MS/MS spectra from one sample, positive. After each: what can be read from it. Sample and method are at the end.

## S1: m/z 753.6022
109.100 6 C8H13+
121.100 6 C9H13+
135.117 11 C10H15+
146.983 6
149.132 19 C11H17+
163.147 19 C12H19+
177.164 18 C13H21+
181.122 9 C11H17O2+
184.075 6
195.138 17 C12H19O2+
209.153 12 C13H21O2+
223.169 7 C14H23O2+
235.170 11
245.224 9 C18H29+
249.185 12
263.200 11 C17H27O2+
277.214 6 C18H29O2+
323.272 15 C24H35+
324.276 6
341.282 21 C24H37O+
359.292 100 C24H39O2+
360.296 26
Interpretation: Ion formula C48H81O6+; adduct and structure open. Likely class: Steroids and steroid derivatives. (p = 1.00). RT = 4.2 min

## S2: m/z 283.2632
81.069 18 C6H9+
91.054 29 C7H7+
93.070 59 C7H9+
95.085 71 C7H11+
97.064 52 C6H9O+
97.100 30 C7H13+
105.070 13
107.085 100 C8H11+
109.101 33 C8H13+
111.080 28 C7H11O+
111.115 11 C8H15+
121.100 81 C9H13+
122.105 13
123.117 12
125.096 14 C8H13O+
135.117 60 C10H15+
139.111 16 C9H15O+
149.131 30 C11H17+
153.127 14 C10H17O+
163.148 29
177.162 16
191.179 16
Interpretation: Ion formula C18H35O2+; adduct and structure open. Likely class: Fatty Acyls. (p = 1.00). RT = 4.4 min

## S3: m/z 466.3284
85.061 3
94.065 4
96.090 3
98.979 4
113.062 3
149.095 7 C10H13O+
150.094 4
155.011 11
236.079 3
294.315 100 C20H40N+
295.318 23
296.326 4
312.325 18 C20H42NO+
312.781 4
392.298 7
393.292 4
448.319 7
466.328 4 precursor
Interpretation: Ion C23H49NO6P+, likely [M+H]+ of C23H48NO6P; structure open. Likely class: Glycerophospholipids. (p = 0.92). RT = 4.5 min.
Candidates for C23H48NO6P [M+H]+, with the chance of each: CCCCCCCCC=CCCCCCCCCNCCOP(=O)(O)OCC(O)CO (in silico): 9% | something else: 91%

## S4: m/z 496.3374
86.088 8
104.106 23 C5H14NO+
125.000 15 C2H6O4P+
135.115 7
137.052 7
138.110 7
149.135 10
155.011 13
165.089 17
184.071 100 C5H15NO4P+
185.077 17
197.049 7
203.145 7
250.130 8
262.238 7
287.244 8
300.203 10
313.269 7
338.267 7
341.141 8
369.349 8
496.336 24 precursor
Interpretation: [M+H]+ of LPC 16:0, C24H50NO7P (rule-based lipid annotation). RT = 4.8 min

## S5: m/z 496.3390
93.067 5
95.084 6
98.963 6
98.981 6
104.105 24
116.070 5 C5H10NO2+
124.996 7
140.067 6
143.011 6
155.011 16
156.016 6
173.022 8
184.073 100 C5H15NO4P+
201.053 6
204.074 5
226.042 5
240.104 6
313.277 5
314.276 5
358.241 7
441.297 9
478.320 5
Interpretation: [M+H]+ of LPC 16:0, C24H50NO7P (rule-based lipid annotation). RT = 4.8 min

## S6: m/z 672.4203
86.101 9
93.070 8 C7H9+
146.981 38 C2H5NaO4P+
153.048 8
165.090 9 C10H13O2+
173.120 9
184.075 30 C12H10NO+
195.999 9
197.021 8
204.088 8
357.104 25 C14H23NaO7P+
364.219 8 C15H36NNaO5P+
467.376 26
489.352 100
490.269 8
490.357 47
491.364 16 C30H52O3P+
497.991 8
613.237 12
613.344 60 C30H55NaO9P+
614.349 33
672.420 35 precursor
Interpretation: Lipid PC 25:1;O (C33H64NO9P, [M+Na]+); chains and positions are not fixed. (p = 0.91). RT = 4.9 min

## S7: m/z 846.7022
146.985 10
184.074 13 C12H10NO+
234.145 10
264.263 34
265.252 12 C18H33O+
282.279 62 C18H36NO+
283.275 12
299.258 16 C18H35O3+
300.290 24 C18H38NO2+
310.317 10
318.301 10
384.382 11 C24H50NO2+
455.436 10
597.474 10
648.628 25 C42H82NO3+
664.615 15 C46H80O2+•
665.631 11
666.639 100 C42H84NO4+
667.639 47 C46H83O2+
668.648 16 C42H86NO4+
684.638 24 C46H84O3+•
685.656 21
Interpretation: Ion C48H96NO10+, likely [M+H]+ of C48H95NO10; structure open. Likely class: Sphingolipids. (p = 0.98). RT = 5.0 min

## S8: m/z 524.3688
86.093 13
104.106 35 C5H14NO+
105.087 5
106.057 6
107.959 7
110.044 7 C2H8NO4+
113.041 5
124.999 19 C2H6O4P+
140.069 6
155.012 7
171.109 6
184.073 100 C5H15NO4P+
185.077 7
188.095 6
217.118 6
239.099 6
258.108 8 C8H21NO6P+
264.232 9 C17H30NO+
271.142 6
292.306 6
507.374 6
524.372 17 precursor
Interpretation: [M+H]+ of LPC 18:0, C26H54NO7P (rule-based lipid annotation). RT = 5.0 min

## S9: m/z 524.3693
86.097 6 C5H12N+
93.061 4
104.106 15 C5H14NO+
105.110 13
109.100 6 C8H13+
124.998 16 C2H6O4P+
138.026 6
142.934 4
149.078 5
156.992 5
163.015 6 C5H8O4P+
173.139 4
176.150 5
181.020 5
184.072 100 C5H15NO4P+
185.074 7
203.182 4
258.112 6
277.256 5
341.322 6
506.365 6
524.362 9
Interpretation: lysophosphatidylcholine; LPC 18:0; C26H54NO7P; [M+H]+. RT = 5.0 min

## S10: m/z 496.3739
97.063 7
98.981 7
104.108 10
121.101 8 C9H13+
124.999 13 C2H6O4P+
131.085 9 C10H11+
142.027 8
155.008 11
157.089 7
162.999 8
184.073 100 C5H15NO4P+
229.200 8
258.196 12
268.300 8 C18H38N+
322.345 24 C22H44N+
340.355 14 C22H46NO+
355.351 12
355.392 8 C24H51O+
357.276 11
397.275 13
476.339 9
479.829 10
Interpretation: Ion formula C25H55NO6P+; adduct and structure open. Likely class: Glycerophospholipids. (p = 0.92). RT = 5.3 min

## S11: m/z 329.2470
91.054 83 C7H7+
93.069 60 C7H9+
95.086 43 C7H11+
105.069 98 C8H9+
109.099 39
117.069 73 C9H9+
119.084 78 C9H11+
129.068 40 C10H9+
131.085 100 C10H11+
133.100 91 C10H13+
143.085 62 C11H11+
145.100 75 C11H13+
147.116 88 C11H15+
157.100 56 C12H13+
159.115 71 C12H15+
161.131 56 C12H17+
173.131 66 C13H17+
185.131 49 C14H17+
201.164 44 C15H21+
215.179 47 C16H23+
269.223 36
329.247 40 precursor
Interpretation: Level 3: C22H32O2 | [M+H]+ | FA 22:6 or isomer. (fatty acid). RT = 5.4 min

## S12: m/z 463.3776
137.097 5
149.096 11 C10H13O+
163.111 10 C11H15O+
165.091 100 C10H13O2+
166.094 13
175.111 4
177.090 21 C11H13O2+
179.106 5 C11H15O2+
187.112 3
189.090 5 C12H13O2+
189.127 5 C13H17O+
191.107 15 C12H15O2+
201.127 4 C14H17O+
203.106 12 C13H15O2+
203.143 5 C14H19O+
204.112 4
205.122 25 C13H17O2+
217.121 5 C14H17O2+
219.138 7 C14H19O2+
231.138 7
345.278 4
427.356 12 C29H47O2+
Interpretation: Ion C29H51O4+, likely [M+H]+ of C29H50O4; structure open. Likely class: Prenol lipids. (p = 0.97). RT = 5.8 min.
Candidates for C29H50O4 [M+H]+, with the chance of each: Cc1c(C)c2c(c(C)c1O)CCC(C)(CCCC(C)CCCC(C)(O)CCCC(C)(C)O)O2: 22% | Cc1c(C)c2c(c(C)c1O)CCC(C)(CCCC(C)CC(O)CC(C)CCCC(C)(C)O)O2: 5% | CC1=C(C)C(=O)C(CCC(C)(O)CCCC(C)CCCC(C)CCCC(C)CO)=C(C)C1=O: 4% | something else: 69%

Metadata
Species: Mus musculus
Instrument: impact
Study design: Fecal metabolomics of ApoE knockout mice kept under normal oxygen or hypoxia, with some animals also given antibiotics. The design tests how hypoxia and antibiotic treatment change the fecal metabolome.
Run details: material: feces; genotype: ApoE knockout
Project: ApoE-Knockout Mice Hypoxia Antibiotics
Accession: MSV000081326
